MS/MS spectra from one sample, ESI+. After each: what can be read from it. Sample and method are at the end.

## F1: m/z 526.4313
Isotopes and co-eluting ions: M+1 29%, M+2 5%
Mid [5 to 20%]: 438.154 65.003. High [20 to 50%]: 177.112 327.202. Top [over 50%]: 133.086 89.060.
Ion C27H60NO8+, likely [M+NH4]+ of C27H56O8; structure open. Likely class: Organooxygen compounds. Retention time: 23.4 min. CE 30.
Candidates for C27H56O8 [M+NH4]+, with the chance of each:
- CCCCCCCCCCCCCOCCOCCOCCOCCOCCOCCOCCO 0.19
- CCCCCCCCCCCC(C)OCCOCCOCCOCCOCCOCCOCCO (in silico) 0.10
- other 0.71

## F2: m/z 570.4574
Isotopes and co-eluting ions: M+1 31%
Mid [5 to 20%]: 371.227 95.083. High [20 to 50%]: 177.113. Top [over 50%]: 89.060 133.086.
Ion C29H64NO9+, likely [M+NH4]+ of C29H60O9; structure open. Retention time: 23.3 min. CE 30.
Assigned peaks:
- 89.060 C4H9O2+
- 133.086 C6H13O3+
- 177.113 C8H17O4+
- 371.227 C16H35O9+
Candidates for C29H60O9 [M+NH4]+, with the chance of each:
- CCCCCCCCCCCC(C)OCCOCCOCCOCCOCCOCCOCCOCCO 0.26
- CCCCCCCCCCCCCOCCOCCOCCOCCOCCOCCOCCOCCO 0.14
- CCCCCCCCCCC(CC)OCCOCCOCCOCCOCCOCCOCCOCCO (in silico) 0.04
- CCCCCCC(CCCCCC)OCCOCCOCCOCCOCCOCCOCCOCCO (in silico) 0.03
- other 0.53

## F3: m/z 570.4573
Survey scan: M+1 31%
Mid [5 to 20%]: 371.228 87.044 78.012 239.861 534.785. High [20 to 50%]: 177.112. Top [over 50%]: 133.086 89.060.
Ion C29H64NO9+, likely [M+NH4]+ of C29H60O9; structure open. Likely class: Organooxygen compounds. Retention time: 23.4 min. CE 30.
Assigned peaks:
- 87.044 C4H7O2+
- 89.060 C4H9O2+
- 133.086 C6H13O3+
- 177.112 C8H17O4+
- 371.228 C16H35O9+
Candidates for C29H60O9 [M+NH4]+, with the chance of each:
- CCCCCCCCCCCC(C)OCCOCCOCCOCCOCCOCCOCCOCCO 0.26
- CCCCCCCCCCCCCOCCOCCOCCOCCOCCOCCOCCOCCO 0.14
- CCCCCCCCCCC(CC)OCCOCCOCCOCCOCCOCCOCCOCCO (in silico) 0.04
- CCCCCCC(CCCCCC)OCCOCCOCCOCCOCCOCCOCCOCCO (in silico) 0.03
- other 0.53

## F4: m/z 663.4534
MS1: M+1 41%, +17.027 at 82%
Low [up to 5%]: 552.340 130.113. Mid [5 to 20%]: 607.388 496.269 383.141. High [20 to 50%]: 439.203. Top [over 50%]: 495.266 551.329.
Tris(2,4-di-tert-butylphenyl)phosphate, C42H63O4P, [M+H]+, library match (level 2). SMILES CC(C)(C)c1ccc(OP(=O)(Oc2ccc(C(C)(C)C)cc2C(C)(C)C)Oc2ccc(C(C)(C)C)cc2C(C)(C)C)c(C(C)(C)C)c1. Compound class: Organic phosphoric acids and derivatives. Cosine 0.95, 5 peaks. Retention time: 23.4 min. CE 30.
Assigned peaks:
- 439.203 C26H32O4P+
- 495.266 C30H40O4P+
- 551.329 C34H48O4P+

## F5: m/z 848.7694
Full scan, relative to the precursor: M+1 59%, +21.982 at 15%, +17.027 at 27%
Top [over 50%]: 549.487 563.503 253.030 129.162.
Ion C53H102NO6+, likely [M+NH4]+ of C53H98O6; structure open. Likely class: Glycerolipids. Retention time: 23.4 min. CE 30.
Assigned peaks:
- 549.487 C35H65O4+
- 563.503 C36H67O4+

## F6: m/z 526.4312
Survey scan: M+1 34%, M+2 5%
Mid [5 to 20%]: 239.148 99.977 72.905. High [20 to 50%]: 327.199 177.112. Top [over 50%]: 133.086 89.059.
Ion C27H60NO8+, likely [M+NH4]+ of C27H56O8; structure open. Retention time: 23.5 min. CE 30.
Assigned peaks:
- 239.148 C10H23O6+
Candidates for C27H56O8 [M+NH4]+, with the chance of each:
- CCCCCCCCCCCCCOCCOCCOCCOCCOCCOCCOCCO 0.19
- CCCCCCCCCCCC(C)OCCOCCOCCOCCOCCOCCOCCO (in silico) 0.10
- other 0.71

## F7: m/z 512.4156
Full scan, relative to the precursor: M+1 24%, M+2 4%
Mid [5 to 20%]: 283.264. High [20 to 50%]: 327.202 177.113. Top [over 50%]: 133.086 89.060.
Ion C26H58NO8+, likely [M+NH4]+ of C26H54O8; structure open. Likely class: Organooxygen compounds. Retention time: 23.4 min. CE 30.
Assigned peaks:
- 89.060 C4H9O2+
- 133.086 C6H13O3+
Candidates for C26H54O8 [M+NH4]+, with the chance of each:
- Dodecylheptaglycol, CCCCCCCCCCCCOCCOCCOCCOCCOCCOCCOCCO 0.30
- CCCCCCCCCCC(C)OCCOCCOCCOCCOCCOCCOCCO (in silico) 0.05
- other 0.65

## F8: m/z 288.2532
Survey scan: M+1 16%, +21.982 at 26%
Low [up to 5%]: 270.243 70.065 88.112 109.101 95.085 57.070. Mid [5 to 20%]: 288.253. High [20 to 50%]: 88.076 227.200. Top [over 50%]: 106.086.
Lauryl diethanolamide, C16H33NO3, [M+H]+, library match (level 2). SMILES CCCCCCCCCCCC(=O)N(CCO)CCO Chain, branch and double-bond positions are not determined. Compound class: Lipids and lipid-like molecules / Fatty Acyls. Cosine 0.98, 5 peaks. Retention time: 23.4 min. CE 30.
Assigned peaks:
- 70.065 C4H8N+
- 88.076 C4H10NO+
- 106.086 C4H12NO2+
- 227.200 C14H27O2+
- 270.243 C16H32NO2+
- 288.253 C16H34NO3+ (precursor)

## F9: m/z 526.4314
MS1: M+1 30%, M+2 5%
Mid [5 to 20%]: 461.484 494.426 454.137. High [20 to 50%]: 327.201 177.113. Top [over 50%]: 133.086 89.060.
Ion C27H60NO8+, likely [M+NH4]+ of C27H56O8; structure open. Likely class: Organooxygen compounds. Retention time: 23.2 min. CE 30.
Assigned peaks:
- 327.201 C14H31O8+
Candidates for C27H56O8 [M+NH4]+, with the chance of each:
- CCCCCCCCCCCCCOCCOCCOCCOCCOCCOCCOCCO 0.19
- CCCCCCCCCCCC(C)OCCOCCOCCOCCOCCOCCOCCO (in silico) 0.10
- other 0.71

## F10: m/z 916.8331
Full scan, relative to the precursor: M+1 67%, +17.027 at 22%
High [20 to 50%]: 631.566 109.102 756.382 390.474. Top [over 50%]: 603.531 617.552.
triacylglycerol; TG 55:3; C58H106O6; [M+NH4]+. Retention time: 23.1 min. CE 30.
Assigned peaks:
- 109.102 C8H13+
- 631.566 C41H75O4+

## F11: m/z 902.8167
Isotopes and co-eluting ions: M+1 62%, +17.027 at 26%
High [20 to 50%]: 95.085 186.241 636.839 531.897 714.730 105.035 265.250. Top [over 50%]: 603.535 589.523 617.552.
Level 3: TG 54:3 | C57H104O6 | [M+NH4]+. Retention time: 23.4 min. CE 30.
Assigned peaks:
- 95.085 C7H11+
- 603.535 C39H71O4+

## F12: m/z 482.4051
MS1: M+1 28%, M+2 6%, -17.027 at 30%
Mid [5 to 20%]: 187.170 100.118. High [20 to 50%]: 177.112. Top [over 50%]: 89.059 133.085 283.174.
Ion C25H56NO7+, likely [M+NH4]+ of C25H52O7; structure open. Likely class: Organooxygen compounds. Retention time: 23.3 min. CE 30.
Assigned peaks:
- 283.174 C12H27O7+
Candidates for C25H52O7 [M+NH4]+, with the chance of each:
- CCCCCCCCCCCCCOCCOCCOCCOCCOCCOCCO 0.28
- CCCCCCCCCCCC(C)OCCOCCOCCOCCOCCOCCO (in silico) 0.06
- other 0.66

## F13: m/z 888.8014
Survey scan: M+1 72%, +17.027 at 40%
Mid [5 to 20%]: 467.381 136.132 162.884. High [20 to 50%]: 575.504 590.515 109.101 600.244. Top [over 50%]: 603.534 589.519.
Lipid: TG 53:3 (C56H102O6, [M+NH4]+). Retention time: 23.3 min. CE 30.
Assigned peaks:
- 109.101 C8H13+
- 589.519 C38H69O4+
- 603.534 C39H71O4+

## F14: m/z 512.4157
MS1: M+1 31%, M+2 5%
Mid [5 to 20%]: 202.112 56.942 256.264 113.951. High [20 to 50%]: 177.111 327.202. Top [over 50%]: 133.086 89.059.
Ion C26H58NO8+, likely [M+NH4]+ of C26H54O8; structure open. Likely class: Organooxygen compounds. Retention time: 23.2 min. CE 30.
Assigned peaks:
- 89.059 C4H9O2+
- 133.086 C6H13O3+
- 177.111 C8H17O4+
- 327.202 C14H31O8+
Candidates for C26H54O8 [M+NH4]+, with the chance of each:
- Dodecylheptaglycol, CCCCCCCCCCCCOCCOCCOCCOCCOCCOCCOCCO 0.30
- CCCCCCCCCCC(C)OCCOCCOCCOCCOCCOCCOCCO (in silico) 0.05
- other 0.65

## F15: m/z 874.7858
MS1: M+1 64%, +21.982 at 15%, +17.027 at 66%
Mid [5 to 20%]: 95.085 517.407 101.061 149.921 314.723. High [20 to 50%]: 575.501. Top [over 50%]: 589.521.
[M+NH4]+ of TG 52:3, C55H100O6 (rule-based lipid annotation). Retention time: 23.3 min. CE 30.
Assigned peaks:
- 95.085 C7H11+
- 575.501 C37H67O4+

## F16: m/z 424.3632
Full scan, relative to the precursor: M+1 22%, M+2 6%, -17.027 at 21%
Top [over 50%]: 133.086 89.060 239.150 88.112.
The ion is C22H50NO6+. Likely class: Organooxygen compounds. Retention time: 23.2 min. CE 30.

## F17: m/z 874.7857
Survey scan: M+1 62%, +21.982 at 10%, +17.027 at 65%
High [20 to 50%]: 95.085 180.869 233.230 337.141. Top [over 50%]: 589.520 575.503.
[M+NH4]+ of TG 52:3, C55H100O6 (rule-based lipid annotation). Retention time: 23.1 min. CE 30.
Assigned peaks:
- 95.085 C7H11+
- 575.503 C37H67O4+

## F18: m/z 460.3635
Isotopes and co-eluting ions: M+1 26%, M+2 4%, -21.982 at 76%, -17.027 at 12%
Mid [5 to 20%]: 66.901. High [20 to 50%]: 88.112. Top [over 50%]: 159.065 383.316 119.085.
The ion is C25H50NO6+. Likely class: Glycerolipids. Retention time: 23.1 min. CE 30.
Assigned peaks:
- 119.085 C9H11+
- 159.065 C7H11O4+
- 383.316 C23H43O4+

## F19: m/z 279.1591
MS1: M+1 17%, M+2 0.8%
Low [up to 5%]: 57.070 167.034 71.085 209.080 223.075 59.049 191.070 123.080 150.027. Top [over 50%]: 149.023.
The ion is C16H23O4+. Likely class: Benzene and substituted derivatives. Retention time: 23.2 min. CE 30.
Assigned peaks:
- 57.070 C4H9+
- 149.023 C8H5O3+

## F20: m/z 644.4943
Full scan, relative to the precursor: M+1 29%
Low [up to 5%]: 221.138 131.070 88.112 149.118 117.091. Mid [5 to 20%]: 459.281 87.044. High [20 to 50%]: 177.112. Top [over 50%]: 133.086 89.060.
Ion C32H70NO11+, likely [M+NH4]+ of C32H66O11; structure open. Retention time: 23.4 min. CE 30.
Assigned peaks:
- 87.044 C4H7O2+
- 89.060 C4H9O2+
- 133.086 C6H13O3+
- 177.112 C8H17O4+
Candidates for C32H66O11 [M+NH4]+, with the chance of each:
- CCCCCCCCCCCCOCCOCCOCCOCCOCCOCCOCCOCCOCCOCCO 0.37
- CC(C)CC(C)CC(CC(C)C)OCCOCCOCCOCCOCCOCCOCCOCCOCCOCCO 0.06
- CCCCCCCCCCC(C)OCCOCCOCCOCCOCCOCCOCCOCCOCCOCCO (in silico) 0.04
- other 0.53

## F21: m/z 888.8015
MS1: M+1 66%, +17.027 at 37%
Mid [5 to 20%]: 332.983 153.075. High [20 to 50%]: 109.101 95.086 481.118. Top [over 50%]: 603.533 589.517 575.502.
Lipid: TG 53:3 (C56H102O6, [M+NH4]+). Sum composition; the individual chains are not resolved. Retention time: 23.2 min. CE 30.
Assigned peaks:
- 95.086 C7H11+
- 109.101 C8H13+
- 153.075 C5H13O5+
- 575.502 C37H67O4+
- 589.517 C38H69O4+
- 603.533 C39H71O4+

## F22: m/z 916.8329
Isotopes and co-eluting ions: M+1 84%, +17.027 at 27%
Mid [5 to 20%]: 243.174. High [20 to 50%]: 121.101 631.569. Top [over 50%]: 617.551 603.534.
Lipid: TG 55:3 (C58H106O6, [M+NH4]+). Retention time: 23.3 min. CE 30.
Assigned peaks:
- 121.101 C9H13+
- 243.174 C17H23O+
- 603.534 C39H71O4+
- 617.551 C40H73O4+

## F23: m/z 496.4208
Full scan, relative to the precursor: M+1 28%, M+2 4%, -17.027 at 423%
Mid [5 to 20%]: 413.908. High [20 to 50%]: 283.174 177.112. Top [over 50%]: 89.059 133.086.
Ion C26H58NO7+, likely [M+NH4]+ of C26H54O7; structure open. Retention time: 23.2 min. CE 30.
Assigned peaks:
- 283.174 C12H27O7+
Candidates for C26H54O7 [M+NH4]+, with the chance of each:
- 3,6,9,12,15,18-Hexaoxadotriacontan-1-ol, CCCCCCCCCCCCCCOCCOCCOCCOCCOCCOCCO 0.30
- CCCCCCCCCCCCC(C)OCCOCCOCCOCCOCCOCCO (in silico) 0.07
- other 0.63

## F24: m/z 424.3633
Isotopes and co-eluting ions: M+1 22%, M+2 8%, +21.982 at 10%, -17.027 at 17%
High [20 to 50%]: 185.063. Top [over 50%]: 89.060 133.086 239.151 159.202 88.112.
The ion is C22H50NO6+. Likely class: Organooxygen compounds. Retention time: 23.3 min. CE 30.

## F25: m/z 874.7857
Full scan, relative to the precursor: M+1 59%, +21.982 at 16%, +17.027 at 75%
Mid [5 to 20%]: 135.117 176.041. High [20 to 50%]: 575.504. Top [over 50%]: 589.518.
Best ion formula, uncertain: C55H104NO6+. Retention time: 23.2 min. CE 30.
Assigned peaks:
- 135.117 C10H15+
- 575.504 C37H67O4+
- 589.518 C38H69O4+

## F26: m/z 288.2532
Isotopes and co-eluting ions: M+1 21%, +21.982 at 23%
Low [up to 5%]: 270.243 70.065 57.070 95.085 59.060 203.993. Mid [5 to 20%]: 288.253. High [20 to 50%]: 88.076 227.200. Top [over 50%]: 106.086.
Putatively Lauryl diethanolamide (C16H33NO3, [M+H]+): CCCCCCCCCCCC(=O)N(CCO)CCO Chain isomers are possible. Compound class: Lipids and lipid-like molecules / Fatty Acyls. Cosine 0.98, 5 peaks. Retention time: 23.2 min. CE 30.
Assigned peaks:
- 70.065 C4H8N+
- 88.076 C4H10NO+
- 106.086 C4H12NO2+
- 227.200 C14H27O2+
- 270.243 C16H32NO2+
- 288.253 C16H34NO3+ (precursor)

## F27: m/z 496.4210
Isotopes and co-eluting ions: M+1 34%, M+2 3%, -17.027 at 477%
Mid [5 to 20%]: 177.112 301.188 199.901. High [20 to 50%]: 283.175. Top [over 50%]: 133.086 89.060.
Ion C26H58NO7+, likely [M+NH4]+ of C26H54O7; structure open. Retention time: 23.1 min. CE 30.
Assigned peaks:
- 283.175 C12H27O7+
Candidates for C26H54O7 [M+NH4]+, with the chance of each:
- 3,6,9,12,15,18-Hexaoxadotriacontan-1-ol, CCCCCCCCCCCCCCOCCOCCOCCOCCOCCOCCO 0.30
- CCCCCCCCCCCCC(C)OCCOCCOCCOCCOCCOCCO (in silico) 0.07
- other 0.63

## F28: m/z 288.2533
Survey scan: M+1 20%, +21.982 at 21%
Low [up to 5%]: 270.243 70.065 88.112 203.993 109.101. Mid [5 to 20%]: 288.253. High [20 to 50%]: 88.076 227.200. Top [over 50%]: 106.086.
Lauryl diethanolamide, C16H33NO3, [M+H]+, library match (level 2). SMILES C(CCCCCCCC)CCC(=O)N(CCO)CCO The spectrum does not place double bonds or branches. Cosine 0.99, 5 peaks. Retention time: 23.3 min. CE 30.
Assigned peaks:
- 70.065 C4H8N+
- 88.076 C4H10NO+
- 106.086 C4H12NO2+
- 227.200 C14H27O2+
- 270.243 C16H32NO2+
- 288.253 C16H34NO3+ (precursor)

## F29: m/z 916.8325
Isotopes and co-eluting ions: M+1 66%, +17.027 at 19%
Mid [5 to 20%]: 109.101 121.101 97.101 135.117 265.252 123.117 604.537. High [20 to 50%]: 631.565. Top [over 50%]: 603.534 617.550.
[M+NH4]+ of TG 55:3, C58H106O6 (rule-based lipid annotation). Sum composition; the individual chains are not resolved. Retention time: 23.2 min. CE 30.
Assigned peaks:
- 97.101 C7H13+
- 109.101 C8H13+
- 121.101 C9H13+
- 123.117 C9H15+
- 135.117 C10H15+
- 265.252 C18H33O+
- 603.534 C39H71O4+
- 617.550 C40H73O4+
- 631.565 C41H75O4+

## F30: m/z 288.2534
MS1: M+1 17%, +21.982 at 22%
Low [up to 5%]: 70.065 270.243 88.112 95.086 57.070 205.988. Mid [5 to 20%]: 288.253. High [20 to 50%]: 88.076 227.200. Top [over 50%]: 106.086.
C16H33NO3, seen as [M+H]+. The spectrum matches Lauryl diethanolamide, CCCCCCCCCCCC(=O)N(CCO)CCO (MSI level 2). Branching and double-bond position are not determined by this spectrum. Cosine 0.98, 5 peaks. Retention time: 23.1 min. CE 30.
Assigned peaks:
- 70.065 C4H8N+
- 88.076 C4H10NO+
- 106.086 C4H12NO2+
- 227.200 C14H27O2+
- 270.243 C16H32NO2+
- 288.253 C16H34NO3+ (precursor)

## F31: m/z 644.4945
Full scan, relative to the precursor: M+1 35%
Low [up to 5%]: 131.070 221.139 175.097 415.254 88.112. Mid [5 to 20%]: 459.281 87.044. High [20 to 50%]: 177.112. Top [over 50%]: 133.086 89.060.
Ion C32H70NO11+, likely [M+NH4]+ of C32H66O11; structure open. Likely class: Organooxygen compounds. Retention time: 23.3 min. CE 30.
Assigned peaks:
- 87.044 C4H7O2+
- 89.060 C4H9O2+
- 131.070 C6H11O3+
- 133.086 C6H13O3+
- 177.112 C8H17O4+
- 221.139 C10H21O5+
Candidates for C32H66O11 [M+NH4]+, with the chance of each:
- CCCCCCCCCCCCOCCOCCOCCOCCOCCOCCOCCOCCOCCOCCO 0.37
- CC(C)CC(C)CC(CC(C)C)OCCOCCOCCOCCOCCOCCOCCOCCOCCOCCO 0.06
- CCCCCCCCCCC(C)OCCOCCOCCOCCOCCOCCOCCOCCOCCOCCO (in silico) 0.04
- other 0.53

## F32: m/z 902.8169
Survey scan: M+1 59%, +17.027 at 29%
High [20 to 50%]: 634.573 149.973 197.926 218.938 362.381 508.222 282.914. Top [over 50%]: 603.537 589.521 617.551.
[M+NH4]+ of TG 54:3, C57H104O6 (rule-based lipid annotation). Retention time: 23.3 min. CE 30.

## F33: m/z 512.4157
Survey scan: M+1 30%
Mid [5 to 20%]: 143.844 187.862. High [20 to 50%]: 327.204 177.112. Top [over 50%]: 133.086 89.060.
Ion C26H58NO8+, likely [M+NH4]+ of C26H54O8; structure open. Likely class: Organooxygen compounds. Retention time: 23.3 min. CE 30.
Assigned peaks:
- 89.060 C4H9O2+
- 133.086 C6H13O3+
- 177.112 C8H17O4+
Candidates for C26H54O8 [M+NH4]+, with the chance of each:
- Dodecylheptaglycol, CCCCCCCCCCCCOCCOCCOCCOCCOCCOCCOCCO 0.30
- CCCCCCCCCCC(C)OCCOCCOCCOCCOCCOCCOCCO (in silico) 0.05
- other 0.65

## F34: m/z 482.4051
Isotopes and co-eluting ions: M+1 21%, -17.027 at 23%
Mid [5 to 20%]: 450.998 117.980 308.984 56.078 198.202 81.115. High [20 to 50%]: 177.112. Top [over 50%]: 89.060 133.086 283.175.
Ion C25H56NO7+, likely [M+NH4]+ of C25H52O7; structure open. Retention time: 23.4 min. CE 30.
Assigned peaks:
- 283.175 C12H27O7+
Candidates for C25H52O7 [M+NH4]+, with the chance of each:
- CCCCCCCCCCCCCOCCOCCOCCOCCOCCOCCO 0.28
- CCCCCCCCCCCC(C)OCCOCCOCCOCCOCCOCCO (in silico) 0.06
- other 0.66

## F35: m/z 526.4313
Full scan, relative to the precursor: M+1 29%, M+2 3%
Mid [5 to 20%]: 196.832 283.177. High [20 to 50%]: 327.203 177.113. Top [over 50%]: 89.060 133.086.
Ion C27H60NO8+, likely [M+NH4]+ of C27H56O8; structure open. Likely class: Organooxygen compounds. Retention time: 23.3 min. CE 30.
Candidates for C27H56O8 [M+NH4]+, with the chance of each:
- CCCCCCCCCCCCCOCCOCCOCCOCCOCCOCCOCCO 0.19
- CCCCCCCCCCCC(C)OCCOCCOCCOCCOCCOCCOCCO (in silico) 0.10
- other 0.71

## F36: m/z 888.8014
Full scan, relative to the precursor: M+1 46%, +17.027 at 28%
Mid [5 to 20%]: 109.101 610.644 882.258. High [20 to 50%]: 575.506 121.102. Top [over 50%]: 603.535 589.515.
triacylglycerol; TG 53:3; C56H102O6; [M+NH4]+. Retention time: 23.4 min. CE 30.
Assigned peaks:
- 109.101 C8H13+
- 121.102 C9H13+

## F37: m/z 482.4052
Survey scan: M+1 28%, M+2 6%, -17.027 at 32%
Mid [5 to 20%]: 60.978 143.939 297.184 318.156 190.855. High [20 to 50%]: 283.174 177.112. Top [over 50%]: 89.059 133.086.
Ion C25H56NO7+, likely [M+NH4]+ of C25H52O7; structure open. Likely class: Organooxygen compounds. Retention time: 23.2 min. CE 30.
Assigned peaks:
- 283.174 C12H27O7+
Candidates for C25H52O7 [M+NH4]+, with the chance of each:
- CCCCCCCCCCCCCOCCOCCOCCOCCOCCOCCO 0.28
- CCCCCCCCCCCC(C)OCCOCCOCCOCCOCCOCCO (in silico) 0.06
- other 0.66

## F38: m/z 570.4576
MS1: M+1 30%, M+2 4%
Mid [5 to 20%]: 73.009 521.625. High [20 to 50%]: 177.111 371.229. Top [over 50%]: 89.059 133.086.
Ion C29H64NO9+, likely [M+NH4]+ of C29H60O9; structure open. Likely class: Organooxygen compounds. Retention time: 23.2 min. CE 30.
Assigned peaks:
- 89.059 C4H9O2+
- 133.086 C6H13O3+
- 177.111 C8H17O4+
Candidates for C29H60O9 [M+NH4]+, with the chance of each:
- CCCCCCCCCCCC(C)OCCOCCOCCOCCOCCOCCOCCOCCO 0.26
- CCCCCCCCCCCCCOCCOCCOCCOCCOCCOCCOCCOCCO 0.14
- CCCCCCCCCCC(CC)OCCOCCOCCOCCOCCOCCOCCOCCO (in silico) 0.04
- CCCCCCC(CCCCCC)OCCOCCOCCOCCOCCOCCOCCOCCO (in silico) 0.03
- other 0.53

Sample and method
Organism: Caenorhabditis elegans
MS platform: Thermo Orbitrap ID-X Tribrid
Medium: NGM plates with OP50, 51 mM NaCl
Genotype: wild type
Time: day 1 adult
Material: whole worms (day 1 adults)
Method: positive mode lipidomics, C18
This injection: sample source: C.Elegans tissue
Data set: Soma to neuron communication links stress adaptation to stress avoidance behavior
